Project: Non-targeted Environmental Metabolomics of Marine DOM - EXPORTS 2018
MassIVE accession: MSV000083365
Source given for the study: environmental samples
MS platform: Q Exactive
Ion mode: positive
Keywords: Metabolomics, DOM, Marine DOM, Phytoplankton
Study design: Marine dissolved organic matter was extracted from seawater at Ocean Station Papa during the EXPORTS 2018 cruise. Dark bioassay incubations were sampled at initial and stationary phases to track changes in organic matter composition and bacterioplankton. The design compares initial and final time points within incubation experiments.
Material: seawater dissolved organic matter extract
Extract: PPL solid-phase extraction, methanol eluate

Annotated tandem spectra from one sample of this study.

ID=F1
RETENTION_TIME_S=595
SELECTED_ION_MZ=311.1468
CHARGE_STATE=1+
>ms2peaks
* mz: 237.110, int: 10000 C11H18NaO4+ (loss of C3H6O2)
* mz: 123.042, int: 9666 C5H8NaO2+ (loss of C9H16O4)
* mz: 142.939, int: 7910
* mz: 181.084, int: 5213 C8H14NaO3+ (loss of C6H10O3)
* mz: 123.081, int: 4787
* mz: 95.086, int: 4593 C7H11+
* mz: 109.101, int: 3925 C8H13+
* mz: 137.057, int: 3024 C6H10NaO2+ (loss of C8H14O4)
* mz: 121.101, int: 2863 C9H13+ (loss of C5H11NaO6)
* mz: 97.065, int: 2858 C6H9O+
* mz: 179.068, int: 2854 C8H12NaO3+ (loss of C6H12O3)
* mz: 193.084, int: 2663 C9H14NaO3+ (loss of C5H10O3)
* mz: 107.086, int: 2577 C8H11+
* mz: 99.044, int: 2535 C5H7O2+
* mz: 81.070, int: 2278 C6H9+
* mz: 93.070, int: 2198 C7H9+
* mz: 111.080, int: 2075 C7H11O+
* mz: 137.096, int: 2029 C9H13O+ (loss of C5H11NaO5)
* mz: 123.116, int: 1923 C9H15+ (loss of C5H9NaO6)
* mz: 95.049, int: 1920 C6H7O+
* mz: 135.117, int: 1917 C10H15+ (loss of C4H9NaO6)
* mz: 133.101, int: 1912 C10H13+ (loss of C4H11NaO6)
* mz: 113.059, int: 1856 C6H9O2+ (loss of C8H15NaO4)
* mz: 293.153, int: 1789
* mz: 121.063, int: 1782 C6H10NaO+ (loss of C8H14O5)
* mz: 125.096, int: 1759 C8H13O+ (loss of C6H11NaO5)
* mz: 119.086, int: 1701 C9H11+ (loss of C5H13NaO6)
* mz: 105.070, int: 1700 C8H9+
* mz: 109.065, int: 1690 C7H9O+
* mz: 159.117, int: 1608 C12H15+ (loss of C2H9NaO6)
* mz: 253.104, int: 1552 C11H18NaO5+ (loss of C3H6O)
* mz: 179.107, int: 1541 C11H15O2+ (loss of C3H9NaO4)
* mz: 101.060, int: 1537 C5H9O2+
* mz: 223.094, int: 1535 C10H16NaO4+ (loss of C4H8O2)
* mz: 253.142, int: 1533 C12H22NaO4+ (loss of C2H2O2)
* mz: 195.099, int: 1490 C9H16NaO3+ (loss of C5H8O3)
Likely formula C14H24O6 ([M+Na]+, ion C14H24NaO6+).

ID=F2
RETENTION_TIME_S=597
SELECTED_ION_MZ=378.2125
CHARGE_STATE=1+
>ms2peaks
* mz: 97.065, int: 10000 C6H9O+
* mz: 99.044, int: 8511 C5H7O2+
* mz: 113.060, int: 4299 C6H9O2+
* mz: 85.065, int: 4211 C5H9O+
* mz: 115.075, int: 4092 C6H11O2+
* mz: 101.060, int: 3975 C5H9O2+
* mz: 141.091, int: 3958 C8H13O2+
* mz: 123.080, int: 3655
* mz: 111.080, int: 3445 C7H11O+
* mz: 378.213, int: 3225 precursor
* mz: 105.034, int: 2849 C7H5O+
* mz: 95.086, int: 2600 C7H11+
* mz: 83.049, int: 2583 C5H7O+
* mz: 131.071, int: 2151 C6H11O3+
* mz: 142.099, int: 2021
* mz: 95.049, int: 1844 C6H7O+
* mz: 109.065, int: 1719 C7H9O+
* mz: 109.101, int: 1702 C8H13+
* mz: 93.070, int: 1541 C7H9+
* mz: 85.029, int: 1539 C4H5O2+
* mz: 191.070, int: 1526 C11H11O3+ (loss of C6H21NO5)
* mz: 81.070, int: 1404 C6H9+
* mz: 96.081, int: 1378
* mz: 137.096, int: 1366 C9H13O+
* mz: 79.054, int: 1340 C6H7+
* mz: 337.175, int: 1326
* mz: 121.101, int: 1323 C9H13+
* mz: 99.080, int: 1214 C6H11O+
* mz: 125.060, int: 1204 C7H9O2+
* mz: 125.096, int: 1124 C8H13O+
* mz: 277.107, int: 1085
* mz: 87.044, int: 1005 C4H7O2+
* mz: 107.086, int: 974 C8H11+
* mz: 83.086, int: 959 C6H11+
* mz: 139.075, int: 934 C8H11O2+
* mz: 155.107, int: 922 C9H15O2+
Composition C17H32NO8+; not identified further.
Structure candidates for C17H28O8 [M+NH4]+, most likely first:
- 0.25 C(OCC(COCC1CO1)(COCC1CO1)COCC1CO1)C1CO1
- 0.75 not listed

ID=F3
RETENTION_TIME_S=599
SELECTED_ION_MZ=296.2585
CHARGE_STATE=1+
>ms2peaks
* mz: 279.232, int: 10000 C18H31O2+ (loss of NH3)
* mz: 153.127, int: 4971 C10H17O+ (loss of C8H17NO)
* mz: 95.086, int: 4062 C7H11+
* mz: 109.101, int: 3901 C8H13+ (loss of C10H21NO2)
* mz: 135.117, int: 3884 C10H15+ (loss of C8H19NO2)
* mz: 81.070, int: 3374 C6H9+
* mz: 296.259, int: 3342 precursor
* mz: 127.112, int: 3220 C8H15O+ (loss of C10H19NO)
* mz: 121.101, int: 2832 C9H13+ (loss of C9H21NO2)
* mz: 261.221, int: 2791 C18H29O+ (loss of H2O + NH3)
* mz: 93.070, int: 2212 C7H9+
* mz: 107.086, int: 2186 C8H11+ (loss of C10H23NO2)
* mz: 169.122, int: 1927 C10H17O2+ (loss of C8H17N)
* mz: 83.086, int: 1857 C6H11+
* mz: 233.227, int: 1691 C17H29+ (loss of CH5NO2)
* mz: 243.211, int: 1555 C18H27+ (loss of 2 H2O + NH3)
* mz: 123.117, int: 1500 C9H15+ (loss of C9H19NO2)
* mz: 142.159, int: 1389 C9H20N+ (loss of C9H14O2)
* mz: 79.054, int: 1232 C6H7+
* mz: 149.133, int: 1132 C11H17+ (loss of C7H17NO2)
* mz: 119.086, int: 1019 C9H11+ (loss of C9H23NO2)
* mz: 97.101, int: 990 C7H13+ (loss of C11H21NO2)
* mz: 137.132, int: 950 C10H17+ (loss of C8H17NO2)
* mz: 279.197, int: 895
* mz: 135.081, int: 713 C9H11O+ (loss of C9H23NO)
* mz: 137.096, int: 709 C9H13O+ (loss of C9H21NO)
* mz: 170.118, int: 709 C9H16NO2+ (loss of C9H18)
* mz: 251.237, int: 706 C17H31O+ (loss of CH3NO)
* mz: 97.065, int: 679 C6H9O+ (loss of C12H25NO)
* mz: 173.132, int: 671
* mz: 133.101, int: 651 C10H13+ (loss of C8H21NO2)
* mz: 145.101, int: 648 C11H13+ (loss of C7H21NO2)
* mz: 131.086, int: 641 C10H11+ (loss of C8H23NO2)
* mz: 153.091, int: 620 C9H13O2+ (loss of C9H21N)
* mz: 125.096, int: 602 C8H13O+ (loss of C10H21NO)
* mz: 163.112, int: 600
Composition C18H34NO2+; not identified further.

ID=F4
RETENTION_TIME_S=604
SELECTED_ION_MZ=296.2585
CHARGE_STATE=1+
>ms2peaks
* mz: 141.127, int: 10000 C9H17O+ (loss of C9H17NO)
* mz: 279.232, int: 6099 C18H31O2+ (loss of NH3)
* mz: 81.070, int: 5576 C6H9+
* mz: 121.101, int: 5366 C9H13+ (loss of C9H21NO2)
* mz: 183.138, int: 4539 C11H19O2+ (loss of C7H15N)
* mz: 95.086, int: 3311 C7H11+
* mz: 296.259, int: 2886 precursor
* mz: 123.117, int: 2756 C9H15+ (loss of C9H19NO2)
* mz: 261.222, int: 2507 C18H29O+ (loss of H2O + NH3)
* mz: 233.227, int: 2207 C17H29+ (loss of CH5NO2)
* mz: 135.117, int: 2200 C10H15+ (loss of C8H19NO2)
* mz: 93.070, int: 1812 C7H9+
* mz: 109.101, int: 1737 C8H13+ (loss of C10H21NO2)
* mz: 139.112, int: 1643 C9H15O+ (loss of C9H19NO)
* mz: 243.211, int: 1489 C18H27+ (loss of 2 H2O + NH3)
* mz: 83.086, int: 1477 C6H11+
* mz: 123.080, int: 1376
* mz: 107.086, int: 1273 C8H11+ (loss of C10H23NO2)
* mz: 169.159, int: 1090 C11H21O+ (loss of C7H13NO)
* mz: 251.237, int: 1056 C17H31O+ (loss of CH3NO)
* mz: 79.054, int: 1001 C6H7+
* mz: 149.133, int: 969 C11H17+ (loss of C7H17NO2)
* mz: 161.133, int: 938 C12H17+ (loss of C6H17NO2)
* mz: 238.113, int: 891
* mz: 97.101, int: 836 C7H13+ (loss of C11H21NO2)
* mz: 195.174, int: 720 C13H23O+ (loss of C5H11NO)
* mz: 137.132, int: 707 C10H17+ (loss of C8H17NO2)
* mz: 167.143, int: 690 C11H19O+ (loss of C7H15NO)
* mz: 119.086, int: 678 C9H11+ (loss of C9H23NO2)
* mz: 156.138, int: 667 C9H18NO+ (loss of C9H16O)
* mz: 105.070, int: 554 C8H9+ (loss of C10H25NO2)
* mz: 85.065, int: 504 C5H9O+
* mz: 147.117, int: 492 C11H15+ (loss of C7H19NO2)
* mz: 181.159, int: 468 C12H21O+ (loss of C6H13NO)
* mz: 163.148, int: 459 C12H19+ (loss of C6H15NO2)
* mz: 97.065, int: 430 C6H9O+ (loss of C12H25NO)
Composition C18H34NO2+; not identified further.

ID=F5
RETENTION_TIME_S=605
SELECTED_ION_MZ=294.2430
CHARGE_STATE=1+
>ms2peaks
* mz: 277.216, int: 10000 C18H29O2+ (loss of NH3)
* mz: 151.112, int: 3201 C10H15O+ (loss of C8H17NO)
* mz: 109.101, int: 2590 C8H13+ (loss of C10H19NO2)
* mz: 294.243, int: 2566 precursor
* mz: 93.070, int: 2329 C7H9+
* mz: 170.118, int: 2316 C9H16NO2+ (loss of C9H16)
* mz: 107.086, int: 2177 C8H11+ (loss of C10H21NO2)
* mz: 153.127, int: 1892 C10H17O+ (loss of C8H15NO)
* mz: 81.070, int: 1888 C6H9+
* mz: 135.117, int: 1831 C10H15+ (loss of C8H17NO2)
* mz: 259.206, int: 1714 C18H27O+ (loss of H2O + NH3)
* mz: 123.080, int: 1606
* mz: 121.101, int: 1508 C9H13+ (loss of C9H19NO2)
* mz: 133.101, int: 1467 C10H13+ (loss of C8H19NO2)
* mz: 119.085, int: 1337 C9H11+ (loss of C9H21NO2)
* mz: 79.054, int: 1210 C6H7+
* mz: 95.085, int: 1208 C7H11+ (loss of C11H21NO2)
* mz: 139.112, int: 1175 C9H15O+ (loss of C9H17NO)
* mz: 147.117, int: 1144 C11H15+ (loss of C7H17NO2)
* mz: 161.133, int: 1094 C12H17+ (loss of C6H15NO2)
* mz: 241.194, int: 1067
* mz: 105.070, int: 1053 C8H9+ (loss of C10H23NO2)
* mz: 123.117, int: 1022 C9H15+ (loss of C9H17NO2)
* mz: 83.086, int: 1008 C6H11+
* mz: 149.133, int: 975 C11H17+ (loss of C7H15NO2)
* mz: 173.118, int: 942
* mz: 135.081, int: 913 C9H11O+ (loss of C9H21NO)
* mz: 95.049, int: 903 C6H7O+ (loss of C12H25NO)
* mz: 151.076, int: 829 C9H11O2+ (loss of C9H21N)
* mz: 91.054, int: 826 C7H7+
* mz: 137.096, int: 806 C9H13O+ (loss of C9H19NO)
* mz: 97.065, int: 803 C6H9O+ (loss of C12H23NO)
* mz: 90.977, int: 797
* mz: 231.212, int: 773
* mz: 179.144, int: 737 C12H19O+ (loss of C6H13NO)
* mz: 125.096, int: 731 C8H13O+ (loss of C10H19NO)
Composition C18H32NO2+; not identified further.

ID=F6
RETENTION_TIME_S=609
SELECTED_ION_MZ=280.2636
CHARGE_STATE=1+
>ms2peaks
* mz: 95.086, int: 10000 C7H11+ (loss of C11H23NO)
* mz: 81.070, int: 8931 C6H9+ (loss of C12H25NO)
* mz: 245.227, int: 6919 C18H29+ (loss of H2O + NH3)
* mz: 109.101, int: 6675 C8H13+ (loss of C10H21NO)
* mz: 263.237, int: 6455 C18H31O+ (loss of NH3)
* mz: 83.086, int: 4814 C6H11+ (loss of C12H23NO)
* mz: 280.263, int: 4084 precursor
* mz: 97.101, int: 3606 C7H13+ (loss of C11H21NO)
* mz: 123.117, int: 3572 C9H15+ (loss of C9H19NO)
* mz: 133.101, int: 3320 C10H13+ (loss of C8H21NO)
* mz: 121.101, int: 2922 C9H13+ (loss of C9H21NO)
* mz: 147.117, int: 2874 C11H15+ (loss of C7H19NO)
* mz: 161.133, int: 2448
* mz: 107.086, int: 2402 C8H11+ (loss of C10H23NO)
* mz: 119.086, int: 2360 C9H11+ (loss of C9H23NO)
* mz: 93.070, int: 2262 C7H9+ (loss of C11H25NO)
* mz: 135.117, int: 2146 C10H15+ (loss of C8H19NO)
* mz: 149.023, int: 2129
* mz: 149.132, int: 1941 C11H17+ (loss of C7H17NO)
* mz: 100.076, int: 1890 C5H10NO+ (loss of C13H24)
* mz: 114.091, int: 1890 C6H12NO+ (loss of C12H22)
* mz: 150.027, int: 1837
* mz: 175.149, int: 1797
* mz: 163.148, int: 1782 C12H19+ (loss of C6H15NO)
* mz: 137.132, int: 1525 C10H17+ (loss of C8H17NO)
* mz: 105.070, int: 1516 C8H9+ (loss of C10H25NO)
* mz: 97.065, int: 1460 C6H9O+ (loss of C12H25N)
* mz: 179.180, int: 1339 C13H23+ (loss of C5H11NO)
* mz: 91.054, int: 1329 C7H7+ (loss of C11H27NO)
* mz: 151.148, int: 1223 C11H19+ (loss of C7H15NO)
* mz: 111.081, int: 1210 C7H11O+ (loss of C11H23N)
* mz: 79.054, int: 1071 C6H7+
* mz: 165.164, int: 1070 C12H21+ (loss of C6H13NO)
* mz: 137.096, int: 1025 C9H13O+ (loss of C9H21N)
* mz: 128.107, int: 1014 C7H14NO+ (loss of C11H20)
* mz: 111.117, int: 1007 C8H15+ (loss of C10H19NO)
Composition C18H34NO+; not identified further. Class: Fatty Acyls.

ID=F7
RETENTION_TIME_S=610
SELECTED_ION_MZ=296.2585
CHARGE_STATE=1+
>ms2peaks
* mz: 279.232, int: 10000 C18H31O2+ (loss of NH3)
* mz: 95.086, int: 6118 C7H11+
* mz: 81.070, int: 5293 C6H9+
* mz: 109.101, int: 4312 C8H13+ (loss of C10H21NO2)
* mz: 99.080, int: 3386 C6H11O+ (loss of C12H23NO)
* mz: 147.117, int: 3315 C11H15+ (loss of C7H19NO2)
* mz: 296.259, int: 2766 precursor
* mz: 261.222, int: 2401 C18H29O+ (loss of H2O + NH3)
* mz: 113.096, int: 2140 C7H13O+ (loss of C11H21NO)
* mz: 123.117, int: 2109 C9H15+ (loss of C9H19NO2)
* mz: 135.117, int: 1879 C10H15+ (loss of C8H19NO2)
* mz: 85.101, int: 1672 C6H13+
* mz: 121.101, int: 1663 C9H13+ (loss of C9H21NO2)
* mz: 243.211, int: 1620 C18H27+ (loss of 2 H2O + NH3)
* mz: 149.133, int: 1522 C11H17+ (loss of C7H17NO2)
* mz: 107.086, int: 1476 C8H11+ (loss of C10H23NO2)
* mz: 153.128, int: 1438 C10H17O+ (loss of C8H17NO)
* mz: 133.101, int: 1427 C10H13+ (loss of C8H21NO2)
* mz: 93.070, int: 1377 C7H9+
* mz: 83.086, int: 1333 C6H11+
* mz: 137.132, int: 1172 C10H17+ (loss of C8H17NO2)
* mz: 238.114, int: 1124
* mz: 165.127, int: 1097 C11H17O+ (loss of C7H17NO)
* mz: 163.148, int: 1027 C12H19+ (loss of C6H15NO2)
* mz: 97.101, int: 1006 C7H13+ (loss of C11H21NO2)
* mz: 111.081, int: 914 C7H11O+ (loss of C11H23NO)
* mz: 119.085, int: 882 C9H11+ (loss of C9H23NO2)
* mz: 163.112, int: 768
* mz: 173.132, int: 754
* mz: 91.054, int: 749 C7H7+
* mz: 141.127, int: 733 C9H17O+ (loss of C9H17NO)
* mz: 79.054, int: 732 C6H7+
* mz: 131.086, int: 728 C10H11+ (loss of C8H23NO2)
* mz: 181.159, int: 727 C12H21O+ (loss of C6H13NO)
* mz: 161.133, int: 724 C12H17+ (loss of C6H17NO2)
* mz: 97.065, int: 690 C6H9O+ (loss of C12H25NO)
Composition C18H34NO2+; not identified further.

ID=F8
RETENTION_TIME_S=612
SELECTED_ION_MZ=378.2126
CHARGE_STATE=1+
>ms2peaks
* mz: 97.065, int: 10000 C6H9O+
* mz: 99.044, int: 9551 C5H7O2+
* mz: 123.080, int: 4814
* mz: 95.086, int: 4409 C7H11+
* mz: 101.060, int: 4006 C5H9O2+
* mz: 113.060, int: 3821 C6H9O2+
* mz: 85.065, int: 3547 C5H9O+
* mz: 111.081, int: 3484 C7H11O+
* mz: 337.175, int: 3472
* mz: 141.091, int: 2998 C8H13O2+
* mz: 115.076, int: 2688 C6H11O2+
* mz: 109.065, int: 2400 C7H9O+
* mz: 81.070, int: 2277 C6H9+
* mz: 83.049, int: 2251 C5H7O+
* mz: 109.101, int: 2020 C8H13+
* mz: 95.049, int: 1996 C6H7O+
* mz: 320.229, int: 1743
* mz: 107.086, int: 1555 C8H11+
* mz: 343.227, int: 1516
* mz: 137.096, int: 1487 C9H13O+
* mz: 99.081, int: 1469 C6H11O+
* mz: 121.101, int: 1459 C9H13+
* mz: 93.070, int: 1431 C7H9+
* mz: 85.029, int: 1324 C4H5O2+
* mz: 139.075, int: 1234 C8H11O2+
* mz: 105.070, int: 1219 C8H9+
* mz: 127.075, int: 1188 C7H11O2+
* mz: 111.044, int: 1188 C6H7O2+
* mz: 125.060, int: 1169 C7H9O2+
* mz: 142.099, int: 1131
* mz: 79.054, int: 1052 C6H7+
* mz: 157.086, int: 1028 C8H13O3+
* mz: 133.101, int: 1019 C10H13+
* mz: 119.086, int: 962 C9H11+
* mz: 159.117, int: 962 C12H15+
* mz: 91.054, int: 947 C7H7+
Composition C17H32NO8+; not identified further.
Structure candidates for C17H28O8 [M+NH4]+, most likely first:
- 0.25 C(OCC(COCC1CO1)(COCC1CO1)COCC1CO1)C1CO1
- 0.75 not listed

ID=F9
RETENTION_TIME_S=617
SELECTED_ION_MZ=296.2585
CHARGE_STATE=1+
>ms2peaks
* mz: 141.127, int: 10000 C9H17O+ (loss of C9H17NO)
* mz: 183.138, int: 4583 C11H19O2+ (loss of C7H15N)
* mz: 81.070, int: 3940 C6H9+
* mz: 279.232, int: 3699 C18H31O2+ (loss of NH3)
* mz: 121.101, int: 3350 C9H13+ (loss of C9H21NO2)
* mz: 123.117, int: 2135 C9H15+ (loss of C9H19NO2)
* mz: 296.258, int: 1687 precursor
* mz: 139.112, int: 1443 C9H15O+ (loss of C9H19NO)
* mz: 95.086, int: 1427 C7H11+
* mz: 123.080, int: 1174
* mz: 261.221, int: 1104 C18H29O+ (loss of H2O + NH3)
* mz: 169.159, int: 1010 C11H21O+ (loss of C7H13NO)
* mz: 251.237, int: 942 C17H31O+ (loss of CH3NO)
* mz: 93.070, int: 833 C7H9+
* mz: 156.138, int: 745 C9H18NO+ (loss of C9H16O)
* mz: 109.101, int: 525 C8H13+ (loss of C10H21NO2)
* mz: 135.117, int: 524 C10H15+ (loss of C8H19NO2)
* mz: 79.054, int: 498 C6H7+
* mz: 195.174, int: 491 C13H23O+ (loss of C5H11NO)
* mz: 233.226, int: 461 C17H29+ (loss of CH5NO2)
* mz: 181.159, int: 459 C12H21O+ (loss of C6H13NO)
* mz: 243.211, int: 449 C18H27+ (loss of 2 H2O + NH3)
* mz: 97.101, int: 406 C7H13+ (loss of C11H21NO2)
* mz: 83.086, int: 402 C6H11+
* mz: 159.138, int: 395
* mz: 119.085, int: 349
Composition C18H34NO2+; not identified further.

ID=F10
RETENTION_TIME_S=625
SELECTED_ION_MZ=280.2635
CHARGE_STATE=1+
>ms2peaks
* mz: 95.086, int: 10000 C7H11+ (loss of C11H23NO)
* mz: 81.070, int: 8936 C6H9+ (loss of C12H25NO)
* mz: 245.227, int: 8164 C18H29+ (loss of H2O + NH3)
* mz: 263.237, int: 7891 C18H31O+ (loss of NH3)
* mz: 109.101, int: 6338 C8H13+ (loss of C10H21NO)
* mz: 280.264, int: 6177 precursor
* mz: 83.086, int: 4932 C6H11+ (loss of C12H23NO)
* mz: 97.101, int: 3960 C7H13+ (loss of C11H21NO)
* mz: 123.117, int: 3738 C9H15+ (loss of C9H19NO)
* mz: 133.101, int: 3677 C10H13+ (loss of C8H21NO)
* mz: 121.101, int: 3027 C9H13+ (loss of C9H21NO)
* mz: 147.117, int: 2854 C11H15+ (loss of C7H19NO)
* mz: 161.133, int: 2729
* mz: 93.070, int: 2600 C7H9+ (loss of C11H25NO)
* mz: 119.086, int: 2355 C9H11+ (loss of C9H23NO)
* mz: 135.117, int: 2145 C10H15+ (loss of C8H19NO)
* mz: 107.086, int: 1985 C8H11+ (loss of C10H23NO)
* mz: 100.076, int: 1898 C5H10NO+ (loss of C13H24)
* mz: 114.091, int: 1881 C6H12NO+ (loss of C12H22)
* mz: 179.179, int: 1752 C13H23+ (loss of C5H11NO)
* mz: 163.148, int: 1749 C12H19+ (loss of C6H15NO)
* mz: 149.133, int: 1710 C11H17+ (loss of C7H17NO)
* mz: 105.070, int: 1682 C8H9+ (loss of C10H25NO)
* mz: 175.149, int: 1656
* mz: 165.164, int: 1564 C12H21+ (loss of C6H13NO)
* mz: 151.148, int: 1459 C11H19+ (loss of C7H15NO)
* mz: 91.054, int: 1389 C7H7+ (loss of C11H27NO)
* mz: 137.132, int: 1357 C10H17+ (loss of C8H17NO)
* mz: 97.065, int: 1242 C6H9O+ (loss of C12H25N)
* mz: 128.107, int: 1199 C7H14NO+ (loss of C11H20)
* mz: 79.054, int: 1181 C6H7+
* mz: 111.117, int: 1167 C8H15+ (loss of C10H19NO)
* mz: 189.164, int: 1098
* mz: 111.081, int: 990 C7H11O+ (loss of C11H23N)
* mz: 137.096, int: 956 C9H13O+ (loss of C9H21N)
* mz: 86.060, int: 864 C4H8NO+ (loss of C14H26)
Composition C18H34NO+; not identified further. Class: Fatty Acyls.

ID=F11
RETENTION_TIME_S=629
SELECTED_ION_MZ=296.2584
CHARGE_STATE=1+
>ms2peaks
* mz: 121.101, int: 10000 C9H13+ (loss of C9H21NO2)
* mz: 261.222, int: 8901 C18H29O+ (loss of H2O + NH3)
* mz: 243.211, int: 7021 C18H27+ (loss of 2 H2O + NH3)
* mz: 95.086, int: 6987 C7H11+
* mz: 81.070, int: 6445 C6H9+
* mz: 135.117, int: 5947 C10H15+ (loss of C8H19NO2)
* mz: 233.227, int: 5737 C17H29+ (loss of CH5NO2)
* mz: 279.232, int: 5654 C18H31O2+ (loss of NH3)
* mz: 93.070, int: 4944 C7H9+
* mz: 107.086, int: 4805 C8H11+ (loss of C10H23NO2)
* mz: 109.101, int: 3762 C8H13+ (loss of C10H21NO2)
* mz: 177.164, int: 3696 C13H21+ (loss of C5H13NO2)
* mz: 141.127, int: 3535 C9H17O+ (loss of C9H17NO)
* mz: 83.086, int: 3027 C6H11+
* mz: 79.054, int: 2668 C6H7+
* mz: 149.096, int: 2363 C10H13O+ (loss of C8H21NO)
* mz: 238.113, int: 2284
* mz: 296.261, int: 2271 precursor
* mz: 123.117, int: 2260 C9H15+ (loss of C9H19NO2)
* mz: 149.133, int: 2239 C11H17+ (loss of C7H17NO2)
* mz: 219.211, int: 2017 C16H27+ (loss of C2H7NO2)
* mz: 153.127, int: 1901 C10H17O+ (loss of C8H17NO)
* mz: 131.086, int: 1840 C10H11+ (loss of C8H23NO2)
* mz: 163.112, int: 1830
* mz: 137.133, int: 1819 C10H17+ (loss of C8H17NO2)
* mz: 183.138, int: 1752 C11H19O2+ (loss of C7H15N)
* mz: 145.101, int: 1720 C11H13+ (loss of C7H21NO2)
* mz: 163.148, int: 1691 C12H19+ (loss of C6H15NO2)
* mz: 133.101, int: 1594 C10H13+ (loss of C8H21NO2)
* mz: 159.117, int: 1543 C12H15+ (loss of C6H19NO2)
* mz: 173.132, int: 1299
* mz: 97.101, int: 1270 C7H13+ (loss of C11H21NO2)
* mz: 151.148, int: 1266 C11H19+ (loss of C7H15NO2)
* mz: 147.117, int: 1138 C11H15+ (loss of C7H19NO2)
* mz: 119.086, int: 1125 C9H11+ (loss of C9H23NO2)
* mz: 161.133, int: 1124 C12H17+ (loss of C6H17NO2)
Composition C18H34NO2+; not identified further.

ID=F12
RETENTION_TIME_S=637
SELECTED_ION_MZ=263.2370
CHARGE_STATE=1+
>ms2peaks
* mz: 263.237, int: 10000 precursor
* mz: 95.086, int: 6567 C7H11+ (loss of C11H20O)
* mz: 81.070, int: 6021 C6H9+ (loss of C12H22O)
* mz: 109.101, int: 4373 C8H13+ (loss of C10H18O)
* mz: 245.227, int: 3801 C18H29+ (loss of H2O)
* mz: 123.117, int: 2208 C9H15+ (loss of C9H16O)
* mz: 121.101, int: 1680 C9H13+ (loss of C9H18O)
* mz: 133.101, int: 1486 C10H13+ (loss of C8H18O)
* mz: 93.070, int: 1356 C7H9+ (loss of C11H22O)
* mz: 147.117, int: 1345 C11H15+ (loss of C7H16O)
* mz: 161.133, int: 1276 C12H17+ (loss of C6H14O)
* mz: 135.117, int: 1204 C10H15+ (loss of C8H16O)
* mz: 107.086, int: 1169 C8H11+ (loss of C10H20O)
* mz: 149.133, int: 1076 C11H17+ (loss of C7H14O)
* mz: 175.148, int: 1015 C13H19+ (loss of C5H12O)
* mz: 119.086, int: 1004 C9H11+ (loss of C9H20O)
* mz: 163.148, int: 994 C12H19+ (loss of C6H12O)
* mz: 83.086, int: 987 C6H11+ (loss of C12H20O)
* mz: 79.054, int: 903 C6H7+ (loss of C12H24O)
* mz: 137.132, int: 860 C10H17+ (loss of C8H14O)
* mz: 105.070, int: 754 C8H9+ (loss of C10H22O)
* mz: 91.054, int: 721 C7H7+ (loss of C11H24O)
* mz: 165.164, int: 678 C12H21+ (loss of C6H10O)
* mz: 97.101, int: 677 C7H13+ (loss of C11H18O)
* mz: 151.148, int: 659 C11H19+ (loss of C7H12O)
* mz: 189.164, int: 501 C14H21+ (loss of C4H10O)
* mz: 99.080, int: 484 C6H11O+ (loss of C12H20)
* mz: 97.065, int: 431 C6H9O+ (loss of C12H22)
* mz: 179.179, int: 396 C13H23+ (loss of C5H8O)
* mz: 85.065, int: 353 C5H9O+ (loss of C13H22)
* mz: 111.080, int: 352 C7H11O+ (loss of C11H20)
* mz: 113.096, int: 326 C7H13O+ (loss of C11H18)
* mz: 85.101, int: 309 C6H13+ (loss of C12H18O)
* mz: 177.164, int: 298 C13H21+ (loss of C5H10O)
* mz: 137.096, int: 253
* mz: 141.127, int: 234
Composition C18H31O+; not identified further. Class: Fatty Acyls.
